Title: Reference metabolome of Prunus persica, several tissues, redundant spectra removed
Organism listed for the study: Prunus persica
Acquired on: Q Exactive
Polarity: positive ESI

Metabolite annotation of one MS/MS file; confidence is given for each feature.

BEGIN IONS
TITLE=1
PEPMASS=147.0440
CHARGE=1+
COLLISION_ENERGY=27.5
119.0492 100 C8H7O+ loss of CO
91.0546 77 C7H7+ loss of C2O2
147.0439 65 C9H7O2+ precursor
69.0706 7
119.0854 7
65.0392 6 C5H5+ loss of C4H2O2
END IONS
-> Ion formula C9H7O2+; adduct and structure open.

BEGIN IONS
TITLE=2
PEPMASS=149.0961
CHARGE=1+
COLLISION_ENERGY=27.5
149.0960 100 C10H13O+ precursor
93.0703 38 C7H9+ loss of C3H4O
91.0546 34 C7H7+ loss of C3H6O
121.1012 31 C9H13+ loss of CO
121.0648 28 C8H9O+ loss of C2H4
105.0701 26 C8H9+ loss of C2H4O
107.0859 19 C8H11+ loss of C2H2O
131.0856 17 C10H11+ loss of H2O
79.0547 17 C6H7+ loss of C4H6O
131.0488 12
116.0620 10 C9H8+•
65.0393 8 C5H5+ loss of C5H8O
121.0286 7
103.0545 6 C8H7+ loss of C2H6O
107.0493 6 C7H7O+ loss of C3H6
95.0494 6 C6H7O+ loss of C4H6
129.0699 6
119.0857 5 C9H11+ loss of CH2O
55.0550 4 C4H7+ loss of C6H6O
109.0649 3 C7H9O+ loss of C3H4
69.0705 3 C5H9+ loss of C5H4O
69.0342 3 C4H5O+ loss of C6H8
END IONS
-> Ion formula C10H13O+; adduct and structure open.

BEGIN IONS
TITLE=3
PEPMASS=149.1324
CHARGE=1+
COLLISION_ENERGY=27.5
121.1012 100 C9H13+ loss of C2H4
107.0857 40 C8H11+ loss of C3H6
149.1323 33 C11H17+ precursor
105.0701 22 C8H9+ loss of C3H8
93.0702 20 C7H9+ loss of C4H8
91.0544 11 C7H7+ loss of C4H10
79.0546 9 C6H7+ loss of C5H10
119.0857 8 C9H11+ loss of C2H6
69.0704 6 C5H9+ loss of C6H8
123.0802 5
81.0703 5 C6H9+ loss of C5H8
121.0284 5
END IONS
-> Ion formula C11H17+; adduct and structure open.

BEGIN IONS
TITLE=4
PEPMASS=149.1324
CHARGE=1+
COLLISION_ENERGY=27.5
107.0857 100 C8H11+ loss of C3H6
121.1012 56 C9H13+ loss of C2H4
93.0702 50 C7H9+ loss of C4H8
149.1323 37 C11H17+ precursor
69.0705 33 C5H9+ loss of C6H8
105.0701 28 C8H9+ loss of C3H8
91.0546 25 C7H7+ loss of C4H10
79.0547 19 C6H7+ loss of C5H10
55.0550 10 C4H7+ loss of C7H10
81.0704 7 C6H9+ loss of C5H8
119.0856 7 C9H11+ loss of C2H6
57.0706 6 C4H9+ loss of C7H8
95.0493 5
121.0282 5
123.0804 5
95.0856 4 C7H11+ loss of C4H6
END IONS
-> Ion formula C11H17+; adduct and structure open.

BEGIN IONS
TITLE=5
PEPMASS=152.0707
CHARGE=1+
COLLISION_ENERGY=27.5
106.0654 100 C7H8N+ loss of CH2O2
134.0600 26 C8H8NO+ loss of H2O
79.0548 13 C6H7+ loss of C2H3NO2
END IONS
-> C8H10NO2+; most likely C8H9NO2 as [M+H]+. No structure assigned.
Ranked candidates for C8H9NO2 [M+H]+: 2-Amino-3-methylbenzoic acid, Cc1cccc(C(=O)O)c1N (0.28); N-Methylanthranilic Acid, CNc1ccccc1C(=O)O (0.08); Mandelamide, NC(=O)C(O)c1ccccc1 (0.05); something else (0.59)

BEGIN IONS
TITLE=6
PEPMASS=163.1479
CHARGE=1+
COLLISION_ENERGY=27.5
107.0857 100 C8H11+ loss of C4H8
69.0705 62 C5H9+ loss of C7H10
121.1012 54 C9H13+ loss of C3H6
163.1478 47 C12H19+ precursor
93.0702 32 C7H9+ loss of C5H10
135.1166 24 C10H15+ loss of C2H4
79.0547 21 C6H7+ loss of C6H12
91.0545 18 C7H7+ loss of C5H12
105.0701 18 C8H9+ loss of C4H10
95.0858 12 C7H11+ loss of C5H8
55.0550 11 C4H7+
85.0288 11
81.0704 8 C6H9+ loss of C6H10
83.0859 8 C6H11+ loss of C6H8
119.0856 8 C9H11+ loss of C3H8
57.0705 7 C4H9+
109.0649 6
69.0341 5
135.0441 4
END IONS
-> Ion formula C12H19+; adduct and structure open.

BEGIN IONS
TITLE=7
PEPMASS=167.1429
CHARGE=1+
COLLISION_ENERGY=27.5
55.0550 100 C4H7+
83.0496 60 C5H7O+ loss of C6H12
167.1428 39 C11H19O+ precursor
83.0860 36 C6H11+ loss of C5H8O
109.1011 20 C8H13+ loss of C3H6O
69.0341 16 C4H5O+ loss of C7H14
111.0806 16 C7H11O+ loss of C4H8
67.0548 15 C5H7+
81.0704 14 C6H9+ loss of C5H10O
107.0857 14 C8H11+ loss of C3H8O
93.0701 12 C7H9+ loss of C4H10O
121.1013 11 C9H13+ loss of C2H6O
92.0918 11
97.1015 9 C7H13+ loss of C4H6O
95.0857 9 C7H11+ loss of C4H8O
112.0884 9
59.0498 9 C3H7O+
85.0651 8 C5H9O+ loss of C6H10
69.0705 8 C5H9+ loss of C6H10O
79.0548 8 C6H7+ loss of C5H12O
125.0962 5 C8H13O+ loss of C3H6
END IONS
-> C11H19O+; most likely C11H18O as [M+H]+. No structure assigned.

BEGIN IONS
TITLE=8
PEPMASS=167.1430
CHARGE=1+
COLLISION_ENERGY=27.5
107.0858 100 C8H11+ loss of C3H8O
109.1014 48 C8H13+ loss of C3H6O
121.1012 43 C9H13+ loss of C2H6O
149.1324 21 C11H17+ loss of H2O
93.0702 20 C7H9+ loss of C4H10O
67.0549 16 C5H7+
81.0704 13 C6H9+ loss of C5H10O
105.0702 9 C8H9+ loss of C3H10O
69.0705 8 C5H9+ loss of C6H10O
91.0545 8 C7H7+ loss of C4H12O
111.0806 8 C7H11O+ loss of C4H8
95.0857 7 C7H11+ loss of C4H8O
167.1427 7 C11H19O+ precursor
97.0649 6 C6H9O+ loss of C5H10
83.0859 5 C6H11+ loss of C5H8O
79.0547 5 C6H7+ loss of C5H12O
55.0551 5 C4H7+
END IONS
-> C11H19O+; most likely C11H18O as [M+H]+. No structure assigned.
Ranked candidates for C11H18O [M+H]+: 2,6,6-Trimethyl-1-cyclohexene-1-acetaldehyde, CC1=C(CC=O)C(C)(C)CCC1 (0.39); 3-(2,2,3-trimethylcyclopent-3-en-1-yl)propanal, CC1=CCC(CCC=O)C1(C)C (0.06); 1-[(1R,2S)-1,2,4-trimethylcyclohex-3-en-1-yl]ethanone, CC(=O)C1(C)CCC(C)=CC1C (0.05); 2-(3,5,5-trimethylcyclohex-2-en-1-yl)acetaldehyde, CC1=CC(CC=O)CC(C)(C)C1 (0.04); CC(C)=CC1C(CC=O)C1(C)C (0.04); something else (0.42)

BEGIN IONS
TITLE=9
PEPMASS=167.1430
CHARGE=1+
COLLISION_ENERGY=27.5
55.0550 100 C4H7+
83.0497 76 C5H7O+ loss of C6H12
167.1428 43 C11H19O+ precursor
83.0860 35 C6H11+ loss of C5H8O
93.0702 29 C7H9+ loss of C4H10O
121.1014 28 C9H13+ loss of C2H6O
69.0341 24 C4H5O+ loss of C7H14
111.0806 23 C7H11O+ loss of C4H8
81.0704 20 C6H9+ loss of C5H10O
109.1013 20 C8H13+ loss of C3H6O
107.0855 19 C8H11+ loss of C3H8O
91.0546 16 C7H7+ loss of C4H12O
79.0548 15 C6H7+ loss of C5H12O
125.0963 15 C8H13O+ loss of C3H6
69.0704 13 C5H9+ loss of C6H10O
123.0441 13
67.0550 12 C5H7+
95.0859 12 C7H11+ loss of C4H8O
105.0706 10 C8H9+ loss of C3H10O
121.0648 7
109.0650 6 C7H9O+ loss of C4H10
85.0654 6 C5H9O+ loss of C6H10
END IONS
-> C11H19O+; most likely C11H18O as [M+H]+. No structure assigned.

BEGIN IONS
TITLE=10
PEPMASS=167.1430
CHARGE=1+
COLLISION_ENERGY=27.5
55.0551 100 C4H7+
83.0497 65 C5H7O+ loss of C6H12
83.0860 41 C6H11+ loss of C5H8O
167.1427 35 C11H19O+ precursor
107.0859 29 C8H11+ loss of C3H8O
111.0808 22 C7H11O+ loss of C4H8
69.0340 18 C4H5O+ loss of C7H14
81.0704 17 C6H9+ loss of C5H10O
67.0548 16 C5H7+
69.0705 15 C5H9+ loss of C6H10O
125.0960 14 C8H13O+ loss of C3H6
79.0548 14 C6H7+ loss of C5H12O
109.1015 14 C8H13+ loss of C3H6O
93.0702 14 C7H9+ loss of C4H10O
91.0545 13 C7H7+ loss of C4H12O
121.1012 12 C9H13+ loss of C2H6O
92.0909 10
97.1014 10 C7H13+ loss of C4H6O
59.0499 10 C3H7O+
112.0884 6
121.0645 5
149.0963 5
END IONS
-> C11H19O+; most likely C11H18O as [M+H]+. No structure assigned.

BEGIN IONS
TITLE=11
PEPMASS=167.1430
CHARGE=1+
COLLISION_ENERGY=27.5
107.0858 100 C8H11+ loss of C3H8O
109.1014 55 C8H13+ loss of C3H6O
121.1013 41 C9H13+ loss of C2H6O
93.0702 24 C7H9+ loss of C4H10O
149.1324 23 C11H17+ loss of H2O
67.0549 19 C5H7+
81.0704 16 C6H9+ loss of C5H10O
69.0706 10 C5H9+ loss of C6H10O
105.0703 10 C8H9+ loss of C3H10O
111.0807 9 C7H11O+ loss of C4H8
95.0859 9 C7H11+ loss of C4H8O
91.0546 9 C7H7+ loss of C4H12O
167.1431 6 C11H19O+ precursor
79.0548 6 C6H7+ loss of C5H12O
83.0860 5 C6H11+ loss of C5H8O
55.0551 5 C4H7+
97.0649 5 C6H9O+ loss of C5H10
END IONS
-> C11H19O+; most likely C11H18O as [M+H]+. No structure assigned.
Ranked candidates for C11H18O [M+H]+: 2,6,6-Trimethyl-1-cyclohexene-1-acetaldehyde, CC1=C(CC=O)C(C)(C)CCC1 (0.39); 3-(2,2,3-trimethylcyclopent-3-en-1-yl)propanal, CC1=CCC(CCC=O)C1(C)C (0.06); 1-[(1R,2S)-1,2,4-trimethylcyclohex-3-en-1-yl]ethanone, CC(=O)C1(C)CCC(C)=CC1C (0.05); 2-(3,5,5-trimethylcyclohex-2-en-1-yl)acetaldehyde, CC1=CC(CC=O)CC(C)(C)C1 (0.04); CC(C)=CC1C(CC=O)C1(C)C (0.04); something else (0.42)

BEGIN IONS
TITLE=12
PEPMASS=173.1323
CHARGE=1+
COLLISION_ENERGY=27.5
173.1322 100 C13H17+ precursor
131.0854 53 C10H11+ loss of C3H6
158.1087 43 C12H14+•
143.0854 31 C11H11+ loss of C2H6
145.1010 29 C11H13+ loss of C2H4
72.9377 17
119.0855 15 C9H11+ loss of C4H6
129.0698 13 C10H9+ loss of C3H8
144.0933 10 C11H12+•
105.0702 9 C8H9+ loss of C5H8
91.0545 9 C7H7+ loss of C6H10
117.0699 8 C9H9+ loss of C4H8
83.0496 8
90.9480 7
55.0550 6 C4H7+
150.9692 6
111.0441 5
132.9579 5
81.0703 5 C6H9+ loss of C7H8
155.0701 4
133.1009 4 C10H13+ loss of C3H4
130.0774 4
END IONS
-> Ion formula C13H17+; adduct and structure open.
